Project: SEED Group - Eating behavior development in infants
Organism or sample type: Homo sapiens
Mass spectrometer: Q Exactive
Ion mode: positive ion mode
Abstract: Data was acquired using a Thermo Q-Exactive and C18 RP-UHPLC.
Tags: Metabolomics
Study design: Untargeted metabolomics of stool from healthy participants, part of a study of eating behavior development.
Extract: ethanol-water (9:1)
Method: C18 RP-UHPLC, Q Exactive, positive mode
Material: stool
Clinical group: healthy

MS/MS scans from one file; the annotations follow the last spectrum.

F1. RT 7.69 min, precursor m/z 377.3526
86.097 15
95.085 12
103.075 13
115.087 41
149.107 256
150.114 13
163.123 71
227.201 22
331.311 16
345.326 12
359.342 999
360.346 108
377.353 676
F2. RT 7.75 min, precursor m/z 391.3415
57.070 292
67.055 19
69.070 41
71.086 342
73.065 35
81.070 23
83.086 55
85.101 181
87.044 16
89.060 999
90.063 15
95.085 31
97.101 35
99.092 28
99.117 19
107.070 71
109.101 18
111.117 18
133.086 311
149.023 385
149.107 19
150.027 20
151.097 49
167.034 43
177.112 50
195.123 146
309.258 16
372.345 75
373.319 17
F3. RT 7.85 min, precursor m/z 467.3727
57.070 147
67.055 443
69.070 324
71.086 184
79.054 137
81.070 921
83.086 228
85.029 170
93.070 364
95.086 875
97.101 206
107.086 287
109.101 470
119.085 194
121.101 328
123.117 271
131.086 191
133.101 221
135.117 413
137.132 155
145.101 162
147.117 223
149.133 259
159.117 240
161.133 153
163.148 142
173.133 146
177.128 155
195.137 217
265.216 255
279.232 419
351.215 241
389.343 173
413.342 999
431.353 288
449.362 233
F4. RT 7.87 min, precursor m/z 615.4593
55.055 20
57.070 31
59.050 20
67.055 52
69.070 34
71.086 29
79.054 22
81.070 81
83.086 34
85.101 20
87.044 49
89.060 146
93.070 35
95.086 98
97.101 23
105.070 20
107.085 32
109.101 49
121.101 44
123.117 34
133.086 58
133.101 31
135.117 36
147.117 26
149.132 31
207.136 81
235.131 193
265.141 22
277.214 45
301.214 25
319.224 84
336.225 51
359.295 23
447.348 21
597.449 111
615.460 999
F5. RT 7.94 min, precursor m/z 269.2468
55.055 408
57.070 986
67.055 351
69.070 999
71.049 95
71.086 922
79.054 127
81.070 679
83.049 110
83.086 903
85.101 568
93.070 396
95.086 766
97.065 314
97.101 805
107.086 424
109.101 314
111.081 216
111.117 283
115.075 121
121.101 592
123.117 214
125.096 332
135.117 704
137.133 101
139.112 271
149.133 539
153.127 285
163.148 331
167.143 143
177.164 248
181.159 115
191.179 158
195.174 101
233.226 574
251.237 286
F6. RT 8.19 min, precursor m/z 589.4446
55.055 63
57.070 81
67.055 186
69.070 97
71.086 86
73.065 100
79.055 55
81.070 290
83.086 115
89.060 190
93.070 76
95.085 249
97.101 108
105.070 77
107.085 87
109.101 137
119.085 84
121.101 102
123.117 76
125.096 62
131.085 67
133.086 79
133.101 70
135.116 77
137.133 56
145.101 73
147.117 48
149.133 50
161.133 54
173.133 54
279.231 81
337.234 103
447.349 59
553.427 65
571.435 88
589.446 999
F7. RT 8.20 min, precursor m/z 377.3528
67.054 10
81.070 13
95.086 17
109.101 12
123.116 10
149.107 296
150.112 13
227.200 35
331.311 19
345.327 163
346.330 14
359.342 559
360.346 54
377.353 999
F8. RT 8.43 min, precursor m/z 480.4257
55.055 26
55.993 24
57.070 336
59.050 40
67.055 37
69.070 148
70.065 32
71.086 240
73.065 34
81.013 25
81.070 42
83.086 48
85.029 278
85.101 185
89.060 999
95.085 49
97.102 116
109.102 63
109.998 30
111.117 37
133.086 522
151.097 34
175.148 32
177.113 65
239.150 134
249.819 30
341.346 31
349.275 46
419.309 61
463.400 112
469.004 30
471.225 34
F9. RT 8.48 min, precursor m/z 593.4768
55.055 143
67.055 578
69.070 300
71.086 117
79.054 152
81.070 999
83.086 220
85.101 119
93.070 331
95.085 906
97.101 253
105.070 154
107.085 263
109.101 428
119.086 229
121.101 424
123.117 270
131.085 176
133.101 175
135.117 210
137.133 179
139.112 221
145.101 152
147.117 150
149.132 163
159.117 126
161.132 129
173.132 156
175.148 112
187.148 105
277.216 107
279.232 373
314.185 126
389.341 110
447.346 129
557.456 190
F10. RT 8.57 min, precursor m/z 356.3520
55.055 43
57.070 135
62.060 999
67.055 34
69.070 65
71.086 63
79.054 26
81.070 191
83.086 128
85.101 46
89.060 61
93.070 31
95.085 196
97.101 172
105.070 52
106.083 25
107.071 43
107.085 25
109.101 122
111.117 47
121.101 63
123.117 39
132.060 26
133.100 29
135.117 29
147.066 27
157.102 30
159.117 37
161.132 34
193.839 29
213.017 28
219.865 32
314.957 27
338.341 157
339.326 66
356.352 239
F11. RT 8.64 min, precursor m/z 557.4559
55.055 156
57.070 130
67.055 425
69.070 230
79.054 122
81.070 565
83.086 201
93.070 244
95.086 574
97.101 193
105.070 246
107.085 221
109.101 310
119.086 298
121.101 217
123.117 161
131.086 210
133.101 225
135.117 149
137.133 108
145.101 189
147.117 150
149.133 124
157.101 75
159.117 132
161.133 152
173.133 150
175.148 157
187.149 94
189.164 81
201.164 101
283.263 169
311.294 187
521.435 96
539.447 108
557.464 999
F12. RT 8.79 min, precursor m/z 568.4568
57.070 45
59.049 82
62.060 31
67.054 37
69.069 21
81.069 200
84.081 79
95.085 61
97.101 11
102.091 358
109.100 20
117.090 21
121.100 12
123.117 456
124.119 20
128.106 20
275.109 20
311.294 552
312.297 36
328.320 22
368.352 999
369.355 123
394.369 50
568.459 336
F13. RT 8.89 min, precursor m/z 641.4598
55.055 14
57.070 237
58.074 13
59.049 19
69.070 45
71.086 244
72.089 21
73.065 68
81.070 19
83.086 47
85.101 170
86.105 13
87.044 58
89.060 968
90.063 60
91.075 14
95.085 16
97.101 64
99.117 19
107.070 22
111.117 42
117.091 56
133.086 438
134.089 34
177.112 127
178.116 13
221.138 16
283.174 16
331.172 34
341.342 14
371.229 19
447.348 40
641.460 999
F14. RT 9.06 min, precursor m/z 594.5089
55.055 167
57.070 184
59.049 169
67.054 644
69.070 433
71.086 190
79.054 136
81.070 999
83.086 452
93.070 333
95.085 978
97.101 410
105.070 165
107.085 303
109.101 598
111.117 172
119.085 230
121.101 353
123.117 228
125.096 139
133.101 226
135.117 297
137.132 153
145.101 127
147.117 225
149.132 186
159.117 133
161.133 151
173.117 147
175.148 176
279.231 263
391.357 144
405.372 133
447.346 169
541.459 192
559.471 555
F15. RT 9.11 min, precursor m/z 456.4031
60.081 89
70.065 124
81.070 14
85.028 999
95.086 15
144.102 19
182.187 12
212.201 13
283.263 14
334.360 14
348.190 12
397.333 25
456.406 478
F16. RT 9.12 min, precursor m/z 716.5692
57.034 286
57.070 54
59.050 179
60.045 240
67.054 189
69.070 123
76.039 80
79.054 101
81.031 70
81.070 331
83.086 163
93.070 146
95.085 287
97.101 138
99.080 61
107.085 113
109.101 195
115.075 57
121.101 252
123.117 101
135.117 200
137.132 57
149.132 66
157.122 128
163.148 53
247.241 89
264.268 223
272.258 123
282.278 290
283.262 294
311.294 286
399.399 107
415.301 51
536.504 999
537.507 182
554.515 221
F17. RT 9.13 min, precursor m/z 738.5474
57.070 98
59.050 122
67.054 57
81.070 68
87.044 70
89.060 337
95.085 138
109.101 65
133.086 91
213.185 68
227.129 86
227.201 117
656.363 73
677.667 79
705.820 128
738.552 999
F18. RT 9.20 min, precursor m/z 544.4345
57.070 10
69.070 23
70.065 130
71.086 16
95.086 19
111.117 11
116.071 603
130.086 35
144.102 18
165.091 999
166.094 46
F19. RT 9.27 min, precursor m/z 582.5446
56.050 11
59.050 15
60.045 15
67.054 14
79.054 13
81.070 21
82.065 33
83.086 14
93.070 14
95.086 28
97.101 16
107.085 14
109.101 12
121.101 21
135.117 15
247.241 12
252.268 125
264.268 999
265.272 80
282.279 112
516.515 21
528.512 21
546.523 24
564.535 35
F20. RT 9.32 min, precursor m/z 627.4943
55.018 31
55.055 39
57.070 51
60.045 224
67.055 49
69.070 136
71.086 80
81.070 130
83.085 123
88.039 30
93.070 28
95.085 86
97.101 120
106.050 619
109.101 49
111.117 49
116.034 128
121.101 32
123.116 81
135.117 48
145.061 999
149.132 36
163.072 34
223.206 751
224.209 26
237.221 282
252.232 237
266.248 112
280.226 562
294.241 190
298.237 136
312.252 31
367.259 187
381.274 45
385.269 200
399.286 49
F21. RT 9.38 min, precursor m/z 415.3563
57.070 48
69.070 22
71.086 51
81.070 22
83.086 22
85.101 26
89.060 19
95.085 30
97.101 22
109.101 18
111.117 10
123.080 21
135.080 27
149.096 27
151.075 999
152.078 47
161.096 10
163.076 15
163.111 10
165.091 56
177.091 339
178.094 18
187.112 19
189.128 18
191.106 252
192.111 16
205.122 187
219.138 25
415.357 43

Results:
F1 (377.3526): Likely formula C24H44N2O ([M+H]+, ion C24H45N2O+). Estimated probability 0.81.
Peaks:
377.353 precursor
359.342 C24H43N2+ (loss of H2O)
163.123 C10H15N2+
149.107 C9H13N2+
115.087 C5H11N2O+
F2 (391.3415): The ion is C22H47O5+. Class: Organooxygen compounds. Estimated probability 1.00.
Peaks:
195.123 C8H19O5+ (loss of C14H28)
151.097 C6H15O4+
107.070 C4H11O3+
85.101 C6H13+
83.086 C6H11+
71.086 C5H11+
69.070 C5H9+
57.070 C4H9+
F3 (467.3727): The ion is C28H51O5+. Estimated probability 0.99.
Peaks:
449.362 C28H49O4+ (loss of H2O)
431.353 C28H47O3+ (loss of 2 H2O)
413.342 C28H45O2+ (loss of 3 H2O)
389.343 C26H45O2+ (loss of C2H6O3)
279.232 C18H31O2+ (loss of C10H20O3)
265.216 C17H29O2+
195.137 C12H19O2+
177.128 C12H17O+
173.133 C13H17+
163.148 C12H19+
161.133 C12H17+
159.117 C12H15+
149.133 C11H17+
147.117 C11H15+
145.101 C11H13+
137.132 C10H17+
135.117 C10H15+
131.086 C10H11+
123.117 C9H15+
119.085 C9H11+
109.101 C8H13+
107.086 C8H11+
97.101 C7H13+
95.086 C7H11+
93.070 C7H9+
85.029 C4H5O2+
83.086 C6H11+
81.070 C6H9+
79.054 C6H7+
71.086 C5H11+
69.070 C5H9+
67.055 C5H7+
57.070 C4H9+
F4 (615.4593): Likely formula C36H64O6 ([M+Na]+, ion C36H64NaO6+).
Peaks:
615.460 precursor
597.449 C36H62NaO5+ (loss of H2O)
447.348 C28H47O4+ (loss of C8H17NaO2)
359.295 C24H39O2+
319.224 C18H32NaO3+
301.214 C18H30NaO2+
277.214 C16H30NaO2+
265.141 C13H22NaO4+
235.131 C12H20NaO3+
207.136 C11H20NaO2+
149.132 C11H17+
147.117 C11H15+
135.117 C10H15+
123.117 C9H15+
109.101 C8H13+
107.085 C8H11+
105.070 C8H9+
97.101 C7H13+
95.086 C7H11+
93.070 C7H9+
87.044 C4H7O2+
85.101 C6H13+
83.086 C6H11+
81.070 C6H9+
79.054 C6H7+
71.086 C5H11+
69.070 C5H9+
67.055 C5H7+
59.050 C3H7O+
57.070 C4H9+
55.055 C4H7+
F5 (269.2468): The ion is C17H33O2+. Class: Fatty Acyls.
Peaks:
251.237 C17H31O+ (loss of H2O)
233.226 C17H29+ (loss of 2 H2O)
195.174 C13H23O+ (loss of C4H10O)
191.179 C14H23+ (loss of C3H10O2)
181.159 C12H21O+ (loss of C5H12O)
167.143 C11H19O+ (loss of C6H14O)
153.127 C10H17O+ (loss of C7H16O)
139.112 C9H15O+ (loss of C8H18O)
137.133 C10H17+ (loss of C7H16O2)
135.117 C10H15+ (loss of C7H18O2)
125.096 C8H13O+ (loss of C9H20O)
123.117 C9H15+ (loss of C8H18O2)
115.075 C6H11O2+ (loss of C11H22)
111.117 C8H15+ (loss of C9H18O2)
111.081 C7H11O+ (loss of C10H22O)
109.101 C8H13+ (loss of C9H20O2)
107.086 C8H11+ (loss of C9H22O2)
97.101 C7H13+ (loss of C10H20O2)
97.065 C6H9O+ (loss of C11H24O)
95.086 C7H11+ (loss of C10H22O2)
93.070 C7H9+ (loss of C10H24O2)
85.101 C6H13+ (loss of C11H20O2)
83.086 C6H11+ (loss of C11H22O2)
83.049 C5H7O+ (loss of C12H26O)
81.070 C6H9+ (loss of C11H24O2)
79.054 C6H7+ (loss of C11H26O2)
71.086 C5H11+ (loss of C12H22O2)
71.049 C4H7O+ (loss of C13H26O)
69.070 C5H9+
67.055 C5H7+
57.070 C4H9+
55.055 C4H7+
Ranked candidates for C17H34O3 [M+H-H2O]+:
methyl 7-hydroxyhexadecanoate, CCCCCCCCCC(O)CCCCCC(=O)OC 0.07
methyl 10-hydroxyhexadecanoate, CCCCCCC(O)CCCCCCCCC(=O)OC 0.07
methyl 8-hydroxyhexadecanoate, CCCCCCCCC(O)CCCCCCC(=O)OC 0.06
methyl 6-hydroxyhexadecanoate, CCCCCCCCCCC(O)CCCCC(=O)OC 0.05
methyl 9-hydroxyhexadecanoate, CCCCCCCC(O)CCCCCCCC(=O)OC 0.03
not listed 0.72
F6 (589.4446): Level 3: related to the [M+H-H2O]+ ion of Protopanaxadiol, CC(C)=CCCC(C)(O)C1CCC2(C)C1C(O)CC1C3(C)CCC(O)C(C)(C)C3CCC12C, with +C6H10O4 (+146.0579 Da). That gives C36H61O6+. The scaffold is a hypothesis.
Peaks:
589.446 precursor
173.133 C13H17+
161.133 C12H17+
149.133 C11H17+
147.117 C11H15+
145.101 C11H13+
137.133 C10H17+
135.116 C10H15+
131.085 C10H11+
123.117 C9H15+
119.085 C9H11+
109.101 C8H13+
107.085 C8H11+
105.070 C8H9+
97.101 C7H13+
95.085 C7H11+
93.070 C7H9+
83.086 C6H11+
81.070 C6H9+
79.055 C6H7+
71.086 C5H11+
69.070 C5H9+
67.055 C5H7+
57.070 C4H9+
55.055 C4H7+
F7 (377.3528): Likely formula C24H44N2O ([M+H]+, ion C24H45N2O+). Estimated probability 0.90.
Peaks:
377.353 precursor
359.342 C24H43N2+ (loss of H2O)
345.327 C23H41N2+ (loss of CH4O)
149.107 C9H13N2+
F8 (480.4257): Likely formula C26H54O6 ([M+NH4]+, ion C26H58NO6+). Class: Organooxygen compounds.
Peaks:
463.400 C26H55O6+ (loss of NH3)
239.150 C10H23O6+
109.102 C8H13+
97.102 C7H13+
95.085 C7H11+
85.101 C6H13+
85.029 C4H5O2+
83.086 C6H11+
81.070 C6H9+
71.086 C5H11+
69.070 C5H9+
57.070 C4H9+
Ranked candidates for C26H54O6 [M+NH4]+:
2-[2-[2-[2-(2-hexadecoxyethoxy)ethoxy]ethoxy]ethoxy]ethanol, CCCCCCCCCCCCCCCCOCCOCCOCCOCCOCCO 0.48
not listed 0.52
F9 (593.4768): The ion is C36H65O6+. Class: Fatty Acyls. Estimated probability 0.99.
Peaks:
557.456 C36H61O4+ (loss of 2 H2O)
447.346 C28H47O4+ (loss of C8H18O2)
389.341 C26H45O2+
279.232 C18H31O2+
277.216 C18H29O2+
187.148 C14H19+
175.148 C13H19+
173.132 C13H17+
161.132 C12H17+
159.117 C12H15+
149.132 C11H17+
147.117 C11H15+
145.101 C11H13+
139.112 C9H15O+
137.133 C10H17+
135.117 C10H15+
131.085 C10H11+
123.117 C9H15+
119.086 C9H11+
109.101 C8H13+
107.085 C8H11+
105.070 C8H9+
97.101 C7H13+
95.085 C7H11+
93.070 C7H9+
85.101 C6H13+
83.086 C6H11+
81.070 C6H9+
79.054 C6H7+
71.086 C5H11+
69.070 C5H9+
67.055 C5H7+
55.055 C4H7+
F10 (356.3520): [M+H]+ of NAE 20:0, C22H45NO2 (rule-based lipid annotation).
Peaks:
356.352 precursor
339.326 C22H43O2+ (loss of NH3)
338.341 C22H44NO+ (loss of H2O)
111.117 C8H15+
109.101 C8H13+
105.070 C8H9+
97.101 C7H13+
95.085 C7H11+
85.101 C6H13+
83.086 C6H11+
81.070 C6H9+
71.086 C5H11+
69.070 C5H9+
62.060 C2H8NO+
57.070 C4H9+
55.055 C4H7+
F11 (557.4559): Not annotated.
F12 (568.4568): Likely formula C33H61NO6 ([M+H]+, ion C33H62NO6+). Class: Fatty Acyls.
Peaks:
568.459 precursor
394.369 C25H48NO2+ (loss of C8H14O4)
368.352 C23H46NO2+
311.294 C20H39O2+
123.117 C9H15+
102.091 C5H12NO+
95.085 C7H11+
84.081 C5H10N+
81.069 C6H9+
59.049 C3H7O+
57.070 C4H9+
Ranked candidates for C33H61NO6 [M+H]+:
CCCCCCCCCCCCCCCCCC(=O)OCCN1C(C)(C)CC(OC(=O)CCC(=O)O)CC1(C)C (in silico) 0.22
not listed 0.78
F13 (641.4598): Likely formula C34H66O9 ([M+Na]+, ion C34H66NaO9+). Another ion of the same compound would help confirm this. Estimated probability 0.92.
Peaks:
641.460 precursor
117.091 C6H13O2+
111.117 C8H15+
97.101 C7H13+
87.044 C4H7O2+
85.101 C6H13+
83.086 C6H11+
73.065 C4H9O+
71.086 C5H11+
69.070 C5H9+
57.070 C4H9+
F14 (594.5089): Likely formula C36H64O5 ([M+NH4]+, ion C36H68NO5+).
Peaks:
559.471 C36H63O4+ (loss of H2O + NH3)
541.459 C36H61O3+ (loss of 2 H2O + NH3)
405.372 C27H49O2+ (loss of C9H19NO3)
391.357 C26H47O2+
279.231 C18H31O2+
175.148 C13H19+
173.117 C9H17O3+
161.133 C12H17+
159.117 C12H15+
149.132 C11H17+
147.117 C11H15+
145.101 C11H13+
137.132 C10H17+
135.117 C10H15+
125.096 C8H13O+
123.117 C9H15+
119.085 C9H11+
111.117 C8H15+
109.101 C8H13+
107.085 C8H11+
105.070 C8H9+
97.101 C7H13+
95.085 C7H11+
93.070 C7H9+
83.086 C6H11+
81.070 C6H9+
79.054 C6H7+
71.086 C5H11+
69.070 C5H9+
67.054 C5H7+
59.049 C3H7O+
57.070 C4H9+
55.055 C4H7+
F15 (456.4031): acylcarnitine; CAR 20:0; C27H53NO4; [M+H]+. The spectrum gives chain length, not branching or attachment site.
Peaks:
456.406 precursor
85.028 C4H5O2+
70.065 C4H8N+
60.081 C3H10N+
F16 (716.5692): [M+H-H2O]+ of HexCer 34:0;O4, C40H79NO10.
Peaks:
554.515 C34H68NO4+ (loss of C6H10O5)
536.504 C34H66NO3+ (loss of C6H12O6)
311.294 C20H39O2+
282.278 C18H36NO+
272.258 C16H34NO2+
264.268 C18H34N+
247.241 C18H31+
163.148 C12H19+
157.122 C9H17O2+
149.132 C11H17+
137.132 C10H17+
135.117 C10H15+
123.117 C9H15+
115.075 C6H11O2+
109.101 C8H13+
107.085 C8H11+
99.080 C6H11O+
97.101 C7H13+
95.085 C7H11+
93.070 C7H9+
83.086 C6H11+
81.070 C6H9+
79.054 C6H7+
76.039 C2H6NO2+
69.070 C5H9+
67.054 C5H7+
60.045 C2H6NO+
59.050 C3H7O+
57.070 C4H9+
57.034 C3H5O+
F17 (738.5474): The ion is C40H77NNaO9+. Another ion of the same compound would help confirm this.
Peaks:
738.552 precursor
227.201 C14H27O2+
213.185 C13H25O2+
109.101 C8H13+
95.085 C7H11+
87.044 C4H7O2+
81.070 C6H9+
67.054 C5H7+
59.050 C3H7O+
57.070 C4H9+
F18 (544.4345): The ion is C34H58NO4+. Class: Prenol lipids.
Peaks:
165.091 C10H13O2+
116.071 C5H10NO2+
70.065 C4H8N+
F19 (582.5446): [M+H]+ of Cer 36:1;O3, C36H71NO4. Estimated probability 0.93.
Peaks:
282.279 C18H36NO+
264.268 C18H34N+
252.268 C17H34N+
F20 (627.4943): Likely formula C35H66N2O7 ([M+H]+, ion C35H67N2O7+). Class: Carboxylic acids and derivatives. Estimated probability 0.98.
Peaks:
399.286 C21H39N2O5+
385.269 C20H37N2O5+
381.274 C21H37N2O4+
367.259 C20H35N2O4+
298.237 C17H32NO3+
280.226 C17H30NO2+
266.248 C17H32NO+
252.232 C16H30NO+
237.221 C16H29O+
223.206 C15H27O+
145.061 C5H9N2O3+
135.117 C10H15+
123.116 C9H15+
116.034 C4H6NO3+
111.117 C8H15+
109.101 C8H13+
106.050 C3H8NO3+
97.101 C7H13+
95.085 C7H11+
83.085 C6H11+
81.070 C6H9+
71.086 C5H11+
69.070 C5H9+
67.055 C5H7+
60.045 C2H6NO+
57.070 C4H9+
Ranked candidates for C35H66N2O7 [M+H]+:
CC(C)CCCCCCCCCCCC(=O)OC(CCCCCCCCCC(C)C)CC(=O)NCC(=O)NC(CO)C(=O)O (in silico) 0.11
CCCCCCCCCCCCCCC(=O)OC(CCCCCCC)CCCCCCC(=O)NCC(=O)NC(CO)C(=O)O 0.07
not listed 0.82
F21 (415.3563): Tentative composition C28H47O2+.
Peaks:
415.357 precursor
205.122 C13H17O2+
191.106 C12H15O2+
177.091 C11H13O2+
165.091 C10H13O2+
151.075 C9H11O2+
71.086 C5H11+
57.070 C4H9+
